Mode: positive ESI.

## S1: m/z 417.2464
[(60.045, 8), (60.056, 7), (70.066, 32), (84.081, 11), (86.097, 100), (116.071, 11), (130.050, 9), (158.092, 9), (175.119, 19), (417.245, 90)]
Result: C17H33N6O6+; most likely C17H32N6O6 as [M+H]+. No structure assigned. Likely class: Polypeptides. (p = 0.99). Retention 1.3 min.
Fragment ions: 417.245 precursor; 175.119 C6H15N4O2+; 158.092 C6H12N3O2+; 130.050 C5H8NO3+; 116.071 C5H10NO2+; 86.097 C5H12N+; 84.081 C5H10N+; 70.066 C4H8N+; 60.045 C2H6NO+

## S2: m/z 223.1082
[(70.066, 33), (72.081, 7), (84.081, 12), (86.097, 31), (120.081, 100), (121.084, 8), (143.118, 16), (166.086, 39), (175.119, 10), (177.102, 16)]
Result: Formula C11H14N2O3, ion [M+H]+. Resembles Glycyl-L-phenylalanine (NCC(=O)NC(Cc1ccccc1)C(=O)O) but not peak for peak; possibly an isomer. Belongs to Organic acids and derivatives > Carboxylic acids and derivatives. Retention 1.4 min.
Fragment ions: 177.102 C10H13N2O+ loss of CH2O2; 166.086 C9H12NO2+ loss of C2H3NO; 120.081 C8H10N+; 86.097 C5H12N+; 84.081 C5H10N+; 72.081 C4H10N+; 70.066 C4H8N+

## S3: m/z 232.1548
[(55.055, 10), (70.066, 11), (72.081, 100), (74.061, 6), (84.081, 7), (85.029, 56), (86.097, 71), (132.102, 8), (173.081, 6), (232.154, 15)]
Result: Level 3: CAR 4:0 | C11H21NO4 | [M+H]+. Retention 1.4 min.
Fragment ions: 232.154 precursor; 173.081 C8H13O4+ loss of C3H9N; 132.102 C6H14NO2+; 86.097 C5H12N+; 85.029 C4H5O2+; 84.081 C5H10N+; 74.061 C3H8NO+; 72.081 C4H10N+; 70.066 C4H8N+; 55.055 C4H7+

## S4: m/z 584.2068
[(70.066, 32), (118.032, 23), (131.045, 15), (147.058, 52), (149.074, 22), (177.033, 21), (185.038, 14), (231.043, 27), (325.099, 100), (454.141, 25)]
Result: C21H38N5O10S2+; most likely C21H37N5O10S2 as [M+H]+. No structure assigned. (p = 0.94). Retention 1.5 min.
Structure candidates for C21H37N5O10S2 [M+H]+, most likely first: 23% CC(C)(CO)C(O)C(=O)NCCC(=O)NCCSSCC(NC(=O)CCC(N)C(=O)O)C(=O)NCC(=O)O (in silico); 77% other
Fragment ions: 185.038 C7H9N2O2S+; 177.033 C5H9N2O3S+; 149.074 C5H13N2OS+; 147.058 C5H11N2OS+; 131.045 C4H7N2O3+; 118.032 C4H8NOS+; 70.066 C4H8N+

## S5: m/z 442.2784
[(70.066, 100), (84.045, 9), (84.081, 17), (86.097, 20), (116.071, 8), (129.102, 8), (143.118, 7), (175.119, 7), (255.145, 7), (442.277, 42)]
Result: C19H36N7O5+; most likely C19H35N7O5 as [M+H]+. No structure assigned. Likely class: Polypeptides. (p = 0.97). Retention 1.5 min.
Fragment ions: 442.277 precursor; 255.145 C11H19N4O3+; 175.119 C6H15N4O2+; 143.118 C7H15N2O+; 129.102 C6H13N2O+; 116.071 C5H10NO2+; 86.097 C5H12N+; 84.081 C5H10N+; 84.045 C4H6NO+; 70.066 C4H8N+

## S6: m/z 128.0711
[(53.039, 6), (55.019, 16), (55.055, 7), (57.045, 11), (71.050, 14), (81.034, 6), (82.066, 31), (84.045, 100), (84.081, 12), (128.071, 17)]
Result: The ion is C6H10NO2+. (p = 1.00). Retention 1.7 min.
Fragment ions: 128.071 precursor; 84.081 C5H10N+ loss of CO2; 84.045 C4H6NO+ loss of C2H4O; 82.066 C5H8N+ loss of CH2O2; 81.034 C5H5O+ loss of CH5NO; 71.050 C4H7O+ loss of C2H3NO; 55.055 C4H7+ loss of C2H3NO2; 55.019 C3H3O+ loss of C3H7NO; 53.039 C4H5+ loss of C2H5NO2

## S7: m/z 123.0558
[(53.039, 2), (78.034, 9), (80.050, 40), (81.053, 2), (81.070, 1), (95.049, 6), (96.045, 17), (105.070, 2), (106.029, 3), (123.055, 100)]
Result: Neutral formula C6H6N2O ([M+H]+); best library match Nicotinamide, SMILES c1cncc(C(N)=O)c1. Compound class: Organoheterocyclic compounds > Pyridines and derivatives. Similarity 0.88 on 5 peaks. Retention 1.9 min.
Fragment ions: 123.055 precursor; 106.029 C6H4NO+ loss of NH3; 96.045 C5H6NO+ loss of HCN; 80.050 C5H6N+ loss of HNCO; 78.034 C5H4N+ loss of CH3NO; 53.039 C4H5+ loss of C2H2N2O

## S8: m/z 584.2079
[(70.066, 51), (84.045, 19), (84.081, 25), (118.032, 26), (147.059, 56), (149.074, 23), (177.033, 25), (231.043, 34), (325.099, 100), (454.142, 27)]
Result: C21H38N5O10S2+; most likely C21H37N5O10S2 as [M+H]+. No structure assigned. (p = 0.95). Retention 2.0 min.
Structure candidates for C21H37N5O10S2 [M+H]+, most likely first: 23% CC(C)(CO)C(O)C(=O)NCCC(=O)NCCSSCC(NC(=O)CCC(N)C(=O)O)C(=O)NCC(=O)O (in silico); 77% other
Fragment ions: 177.033 C5H9N2O3S+; 149.074 C5H13N2OS+; 147.059 C5H11N2OS+; 118.032 C4H8NOS+; 84.081 C5H10N+; 84.045 C4H6NO+; 70.066 C4H8N+

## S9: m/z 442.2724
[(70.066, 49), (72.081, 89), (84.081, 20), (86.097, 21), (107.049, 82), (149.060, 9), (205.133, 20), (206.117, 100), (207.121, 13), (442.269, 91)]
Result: C25H36N3O4+; most likely C25H35N3O4 as [M+H]+. No structure assigned. Likely class: Phenols. (p = 0.96). Retention 2.3 min.
Structure candidates for C25H35N3O4 [M+H]+, most likely first: 17% NCCCCN(CCCNC(=O)CCc1ccc(O)cc1)C(=O)CCc1ccc(O)cc1 (in silico); 3% O=C(CCc1ccc(O)cc1)NCCCCNCCCNC(=O)CCc1ccc(O)cc1 (in silico); 80% other
Fragment ions: 442.269 precursor; 206.117 C12H16NO2+; 205.133 C12H17N2O+; 149.060 C9H9O2+; 107.049 C7H7O+; 86.097 C5H12N+; 84.081 C5H10N+; 72.081 C4H10N+; 70.066 C4H8N+

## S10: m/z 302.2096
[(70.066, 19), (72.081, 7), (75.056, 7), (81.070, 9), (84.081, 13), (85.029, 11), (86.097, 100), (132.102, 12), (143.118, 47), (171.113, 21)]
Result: C14H28N3O4+; most likely C14H27N3O4 as [M+H]+. No structure assigned. (p = 0.95). Retention 2.3 min.
Structure candidates for C14H27N3O4 [M+H]+, most likely first: 17% Gly-Ile-Ile, CCC(C)C(NC(=O)C(NC(=O)CN)C(C)CC)C(=O)O; 5% Gly-Leu-Ile, CCC(C)C(NC(=O)C(CC(C)C)NC(=O)CN)C(=O)O; 4% Gly-Ile-Leu, CCC(C)C(NC(=O)CN)C(=O)NC(CC(C)C)C(=O)O; 74% other
Fragment ions: 171.113 C8H15N2O2+; 143.118 C7H15N2O+; 132.102 C6H14NO2+; 86.097 C5H12N+; 85.029 C4H5O2+; 84.081 C5H10N+; 81.070 C6H9+; 75.056 C2H7N2O+; 72.081 C4H10N+; 70.066 C4H8N+

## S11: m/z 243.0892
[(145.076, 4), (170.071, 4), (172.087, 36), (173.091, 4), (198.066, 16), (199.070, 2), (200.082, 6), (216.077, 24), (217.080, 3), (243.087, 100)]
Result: Level 2: lumichrome | C12H10N4O2 | [M+H]+ | Cc1cc2nc3nc(O)nc(O)c3nc2cc1C. Retention 2.4 min.
Fragment ions: 243.087 precursor; 216.077 C11H10N3O2+ loss of HCN; 200.082 C11H10N3O+ loss of HNCO; 198.066 C11H8N3O+ loss of CH3NO; 172.087 C10H10N3+ loss of C2HNO2; 170.071 C10H8N3+ loss of C2H3NO2; 145.076 C9H9N2+ loss of C3H2N2O2

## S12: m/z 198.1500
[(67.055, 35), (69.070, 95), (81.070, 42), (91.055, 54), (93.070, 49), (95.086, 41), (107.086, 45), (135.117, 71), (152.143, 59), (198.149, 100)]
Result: The ion is C11H20NO2+. (p = 1.00). Retention 2.5 min.
Structure candidates, most likely first: 9% azacyclododecane-2,12-dione, O=C1CCCCCCCCCC(=O)N1 as [M+H]+; 3% 11-amino-11-oxoundecanoic acid, NC(=O)CCCCCCCCCC(=O)O as [M+H-H2O]+ (in silico); 88% other
Fragment ions: 198.149 precursor; 152.143 C10H18N+ loss of CH2O2; 135.117 C10H15+ loss of CH5NO2; 107.086 C8H11+ loss of C3H9NO2; 95.086 C7H11+; 93.070 C7H9+; 91.055 C7H7+; 81.070 C6H9+; 69.070 C5H9+; 67.055 C5H7+

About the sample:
Organism or sample type: Mus musculus
Instrument: Q Exactive Plus
This injection: time: 10 days of treatment; material: large intestine tissue; health: acute Chagas disease (T. cruzi infected); intestine segment position: A; treatment: vehicle
Data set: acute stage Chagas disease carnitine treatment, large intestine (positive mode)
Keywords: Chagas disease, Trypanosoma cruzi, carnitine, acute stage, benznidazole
